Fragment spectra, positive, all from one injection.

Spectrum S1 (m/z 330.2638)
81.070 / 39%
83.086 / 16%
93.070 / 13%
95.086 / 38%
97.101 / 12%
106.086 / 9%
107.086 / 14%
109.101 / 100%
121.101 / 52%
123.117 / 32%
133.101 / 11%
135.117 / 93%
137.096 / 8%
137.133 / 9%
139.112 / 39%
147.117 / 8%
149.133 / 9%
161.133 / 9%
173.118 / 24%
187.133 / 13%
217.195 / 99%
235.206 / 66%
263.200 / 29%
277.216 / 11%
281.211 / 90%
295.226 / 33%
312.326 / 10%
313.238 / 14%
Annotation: The ion is C18H36NO4+. Confidence 1.00. tR 10.1 min.
Fragment ions: 313.238 C18H33O4+ (NH3 lost); 295.226 C18H31O3+ (H2O + NH3 lost); 281.211 C17H29O3+ (CH7NO lost); 277.216 C18H29O2+ (2 H2O + NH3 lost); 263.200 C17H27O2+ (CH9NO2 lost); 235.206 C16H27O+ (C2H9NO3 lost); 217.195 C16H25+; 187.133 C10H19O3+; 173.118 C9H17O3+; 161.133 C12H17+; 149.133 C11H17+; 147.117 C11H15+; 139.112 C9H15O+; 137.133 C10H17+; 137.096 C9H13O+; 135.117 C10H15+; 133.101 C10H13+; 123.117 C9H15+; 121.101 C9H13+; 109.101 C8H13+; 107.086 C8H11+; 97.101 C7H13+; 95.086 C7H11+; 93.070 C7H9+; 83.086 C6H11+; 81.070 C6H9+

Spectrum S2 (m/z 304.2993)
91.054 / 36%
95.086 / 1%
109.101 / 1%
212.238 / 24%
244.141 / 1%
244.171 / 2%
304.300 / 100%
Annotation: Benzododecinium, CCCCCCCCCCCC[N+](C)(C)Cc1ccccc1 or a close isomer (C21H38N, [M]+). Confidence 0.96. tR 10.1 min.
Candidates for C21H38N [M]+, with the chance of each: Benzododecinium, CCCCCCCCCCCC[N+](C)(C)Cc1ccccc1, p=96%; not listed, p=4%
Fragment ions: 304.300 precursor; 212.238 C14H30N+ (C7H8 lost); 91.054 C7H7+

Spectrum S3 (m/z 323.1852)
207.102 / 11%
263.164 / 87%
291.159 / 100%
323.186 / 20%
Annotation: Likely formula C18H26O5 ([M+H]+, ion C18H27O5+). Confidence 0.97. tR 10.2 min.
Fragment ions: 323.186 precursor; 291.159 C17H23O4+ (CH4O lost); 263.164 C16H23O3+ (C2H4O2 lost); 207.102 C12H15O3+

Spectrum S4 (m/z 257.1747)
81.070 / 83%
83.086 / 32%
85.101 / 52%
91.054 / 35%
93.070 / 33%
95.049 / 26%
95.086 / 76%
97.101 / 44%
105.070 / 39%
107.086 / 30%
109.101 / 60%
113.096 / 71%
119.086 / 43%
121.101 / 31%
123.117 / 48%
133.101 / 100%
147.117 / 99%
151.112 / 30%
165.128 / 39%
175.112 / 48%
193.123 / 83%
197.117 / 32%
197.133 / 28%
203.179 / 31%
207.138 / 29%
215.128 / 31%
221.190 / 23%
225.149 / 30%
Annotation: Likely formula C14H24O4 ([M+H]+, ion C14H25O4+). Confidence 0.95. tR 10.1 min.
Fragment ions: 225.149 C13H21O3+ (CH4O lost); 215.128 C11H19O4+ (C3H6 lost); 207.138 C13H19O2+ (CH6O2 lost); 197.117 C11H17O3+ (C3H8O lost); 193.123 C12H17O2+ (C2H8O2 lost); 175.112 C12H15O+ (C2H10O3 lost); 165.128 C11H17O+ (C3H8O3 lost); 151.112 C10H15O+; 147.117 C11H15+; 133.101 C10H13+; 123.117 C9H15+; 121.101 C9H13+; 119.086 C9H11+; 113.096 C7H13O+; 109.101 C8H13+; 107.086 C8H11+; 105.070 C8H9+; 97.101 C7H13+; 95.086 C7H11+; 95.049 C6H7O+; 93.070 C7H9+; 91.054 C7H7+; 85.101 C6H13+; 83.086 C6H11+; 81.070 C6H9+

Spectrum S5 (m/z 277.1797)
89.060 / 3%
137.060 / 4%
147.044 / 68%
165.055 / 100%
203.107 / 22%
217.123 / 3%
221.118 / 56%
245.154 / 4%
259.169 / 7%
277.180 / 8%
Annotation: The ion is C17H25O3+. Confidence 1.00. tR 10.0 min.
Fragment ions: 277.180 precursor; 259.169 C17H23O2+ (H2O lost); 245.154 C16H21O2+ (CH4O lost); 221.118 C13H17O3+ (C4H8 lost); 203.107 C13H15O2+ (C4H10O lost); 165.055 C9H9O3+; 147.044 C9H7O2+

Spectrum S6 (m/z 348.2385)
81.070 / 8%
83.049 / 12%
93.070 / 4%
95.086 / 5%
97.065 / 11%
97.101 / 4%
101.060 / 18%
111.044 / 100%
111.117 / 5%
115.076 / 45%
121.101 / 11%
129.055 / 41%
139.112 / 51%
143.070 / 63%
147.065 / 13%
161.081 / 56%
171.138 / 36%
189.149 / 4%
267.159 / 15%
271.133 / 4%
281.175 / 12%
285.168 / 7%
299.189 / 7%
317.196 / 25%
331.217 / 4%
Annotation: Likely formula C17H30O6 ([M+NH4]+, ion C17H34NO6+). Confidence 1.00. tR 10.2 min.
Fragment ions: 317.196 C16H29O6+ (CH5N lost); 281.175 C16H25O4+ (CH9NO2 lost); 267.159 C15H23O4+ (C2H11NO2 lost); 189.149 C10H21O3+; 171.138 C10H19O2+; 161.081 C7H13O4+; 147.065 C6H11O4+; 143.070 C7H11O3+; 139.112 C9H15O+; 129.055 C6H9O3+; 121.101 C9H13+; 115.076 C6H11O2+; 111.117 C8H15+; 111.044 C6H7O2+; 101.060 C5H9O2+; 97.101 C7H13+; 97.065 C6H9O+; 95.086 C7H11+; 93.070 C7H9+; 83.049 C5H7O+; 81.070 C6H9+

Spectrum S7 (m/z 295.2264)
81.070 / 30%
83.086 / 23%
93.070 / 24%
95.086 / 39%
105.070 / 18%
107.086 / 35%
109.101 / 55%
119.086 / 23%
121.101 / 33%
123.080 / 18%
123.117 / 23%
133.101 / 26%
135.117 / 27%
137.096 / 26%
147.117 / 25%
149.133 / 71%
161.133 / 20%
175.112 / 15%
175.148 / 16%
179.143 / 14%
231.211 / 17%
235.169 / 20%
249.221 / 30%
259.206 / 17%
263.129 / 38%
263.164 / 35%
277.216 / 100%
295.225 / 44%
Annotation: The ion is C18H31O3+. Confidence 1.00. tR 10.1 min.
Fragment ions: 295.225 precursor; 277.216 C18H29O2+ (H2O lost); 259.206 C18H27O+ (2 H2O lost); 249.221 C17H29O+ (CH2O2 lost); 235.169 C15H23O2+ (C3H8O lost); 231.211 C17H27+ (CH2O2 + H2O lost); 179.143 C12H19O+; 175.148 C13H19+; 161.133 C12H17+; 149.133 C11H17+; 147.117 C11H15+; 137.096 C9H13O+; 135.117 C10H15+; 133.101 C10H13+; 123.117 C9H15+; 123.080 C8H11O+; 121.101 C9H13+; 119.086 C9H11+; 109.101 C8H13+; 107.086 C8H11+; 105.070 C8H9+; 95.086 C7H11+; 93.070 C7H9+; 83.086 C6H11+; 81.070 C6H9+

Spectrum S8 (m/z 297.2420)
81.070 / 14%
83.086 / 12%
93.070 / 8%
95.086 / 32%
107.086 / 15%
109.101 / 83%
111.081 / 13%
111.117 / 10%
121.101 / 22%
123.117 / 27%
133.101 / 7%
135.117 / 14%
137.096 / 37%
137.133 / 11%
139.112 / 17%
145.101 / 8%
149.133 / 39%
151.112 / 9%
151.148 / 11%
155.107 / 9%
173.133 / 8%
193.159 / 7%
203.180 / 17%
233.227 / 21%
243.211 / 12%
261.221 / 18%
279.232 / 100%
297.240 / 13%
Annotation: Likely formula C18H32O3 ([M+H]+, ion C18H33O3+). Confidence 0.76. tR 10.2 min.
Fragment ions: 297.240 precursor; 279.232 C18H31O2+ (H2O lost); 261.221 C18H29O+ (2 H2O lost); 243.211 C18H27+ (3 H2O lost); 233.227 C17H29+ (CH2O2 + H2O lost); 203.180 C15H23+ (C3H10O3 lost); 193.159 C13H21O+; 155.107 C9H15O2+; 151.148 C11H19+; 151.112 C10H15O+; 149.133 C11H17+; 145.101 C11H13+; 139.112 C9H15O+; 137.133 C10H17+; 137.096 C9H13O+; 135.117 C10H15+; 133.101 C10H13+; 123.117 C9H15+; 121.101 C9H13+; 111.117 C8H15+; 111.081 C7H11O+; 109.101 C8H13+; 107.086 C8H11+; 95.086 C7H11+; 93.070 C7H9+; 83.086 C6H11+; 81.070 C6H9+

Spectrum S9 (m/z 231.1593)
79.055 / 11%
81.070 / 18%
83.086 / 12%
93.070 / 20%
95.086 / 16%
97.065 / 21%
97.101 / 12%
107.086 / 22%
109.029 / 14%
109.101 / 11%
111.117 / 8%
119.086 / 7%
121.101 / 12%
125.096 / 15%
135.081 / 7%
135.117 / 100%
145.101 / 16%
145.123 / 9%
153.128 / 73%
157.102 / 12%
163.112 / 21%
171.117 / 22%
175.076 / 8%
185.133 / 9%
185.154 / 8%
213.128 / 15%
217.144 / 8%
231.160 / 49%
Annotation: The ion is C12H23O4+. Confidence 1.00. tR 10.2 min.
Fragment ions: 231.160 precursor; 217.144 C11H21O4+ (CH2 lost); 185.154 C11H21O2+ (CH2O2 lost); 163.112 C11H15O+ (CH8O3 lost); 153.128 C10H17O+ (C2H6O3 lost); 145.123 C8H17O2+ (C4H6O2 lost); 145.101 C11H13+ (CH10O4 lost); 135.117 C10H15+ (C2H8O4 lost); 135.081 C9H11O+ (C3H12O3 lost); 125.096 C8H13O+; 121.101 C9H13+; 119.086 C9H11+; 111.117 C8H15+; 109.101 C8H13+; 109.029 C6H5O2+; 107.086 C8H11+; 97.101 C7H13+; 97.065 C6H9O+; 95.086 C7H11+; 93.070 C7H9+; 83.086 C6H11+; 81.070 C6H9+; 79.055 C6H7+

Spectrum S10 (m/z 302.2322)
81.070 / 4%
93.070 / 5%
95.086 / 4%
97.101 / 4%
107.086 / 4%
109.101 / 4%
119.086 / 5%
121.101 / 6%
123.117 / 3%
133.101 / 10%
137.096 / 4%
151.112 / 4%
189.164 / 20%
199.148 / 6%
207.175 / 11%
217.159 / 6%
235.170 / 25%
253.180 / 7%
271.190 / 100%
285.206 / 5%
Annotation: The ion is C16H32NO4+. Confidence 1.00. tR 10.3 min.
Fragment ions: 285.206 C16H29O4+ (NH3 lost); 271.190 C15H27O4+ (CH5N lost); 253.180 C15H25O3+ (CH7NO lost); 235.170 C15H23O2+ (CH9NO2 lost); 217.159 C15H21O+ (CH11NO3 lost); 207.175 C14H23O+ (C2H9NO3 lost); 199.148 C15H19+; 189.164 C14H21+; 137.096 C9H13O+; 133.101 C10H13+; 121.101 C9H13+; 119.086 C9H11+; 107.086 C8H11+; 95.086 C7H11+; 93.070 C7H9+

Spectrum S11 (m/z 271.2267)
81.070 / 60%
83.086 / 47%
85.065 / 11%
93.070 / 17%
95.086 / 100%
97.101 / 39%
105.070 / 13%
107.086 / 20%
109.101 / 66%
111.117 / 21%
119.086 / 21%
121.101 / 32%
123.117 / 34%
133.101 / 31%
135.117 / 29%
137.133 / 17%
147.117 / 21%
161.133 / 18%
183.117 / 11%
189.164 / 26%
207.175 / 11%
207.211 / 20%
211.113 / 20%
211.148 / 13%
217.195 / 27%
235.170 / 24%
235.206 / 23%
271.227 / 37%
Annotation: Likely formula C16H30O3 ([M+H]+, ion C16H31O3+). Confidence 0.89. tR 10.3 min.
Fragment ions: 271.227 precursor; 235.206 C16H27O+ (2 H2O lost); 217.195 C16H25+ (3 H2O lost); 207.211 C15H27+ (CH2O2 + H2O lost); 207.175 C14H23O+ (C2H8O2 lost); 189.164 C14H21+ (C2H10O3 lost); 147.117 C11H15+; 137.133 C10H17+; 135.117 C10H15+; 133.101 C10H13+; 123.117 C9H15+; 121.101 C9H13+; 119.086 C9H11+; 111.117 C8H15+; 109.101 C8H13+; 107.086 C8H11+; 105.070 C8H9+; 97.101 C7H13+; 95.086 C7H11+; 93.070 C7H9+; 85.065 C5H9O+; 83.086 C6H11+; 81.070 C6H9+

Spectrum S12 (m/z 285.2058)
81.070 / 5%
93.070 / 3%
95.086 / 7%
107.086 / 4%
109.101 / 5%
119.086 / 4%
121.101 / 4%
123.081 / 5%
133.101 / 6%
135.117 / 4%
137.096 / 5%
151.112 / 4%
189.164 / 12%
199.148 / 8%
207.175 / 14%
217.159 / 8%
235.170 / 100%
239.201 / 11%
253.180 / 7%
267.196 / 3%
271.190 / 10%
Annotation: Likely formula C16H28O4 ([M+H]+, ion C16H29O4+). Confidence 0.86. tR 10.1 min.
Fragment ions: 271.190 C15H27O4+ (CH2 lost); 253.180 C15H25O3+ (CH4O lost); 239.201 C15H27O2+ (CH2O2 lost); 235.170 C15H23O2+ (CH6O2 lost); 217.159 C15H21O+ (CH8O3 lost); 207.175 C14H23O+ (C2H6O3 lost); 199.148 C15H19+ (CH10O4 lost); 189.164 C14H21+ (C2H8O4 lost); 137.096 C9H13O+; 133.101 C10H13+; 123.081 C8H11O+; 109.101 C8H13+; 95.086 C7H11+; 81.070 C6H9+

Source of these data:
Source given for the study: environmental samples
Mass spectrometer: Q-Exactive
Preparation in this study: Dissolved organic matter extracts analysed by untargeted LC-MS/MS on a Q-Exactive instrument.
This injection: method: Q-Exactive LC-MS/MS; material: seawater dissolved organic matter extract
Project: DOM Scripps Pier - 02162016
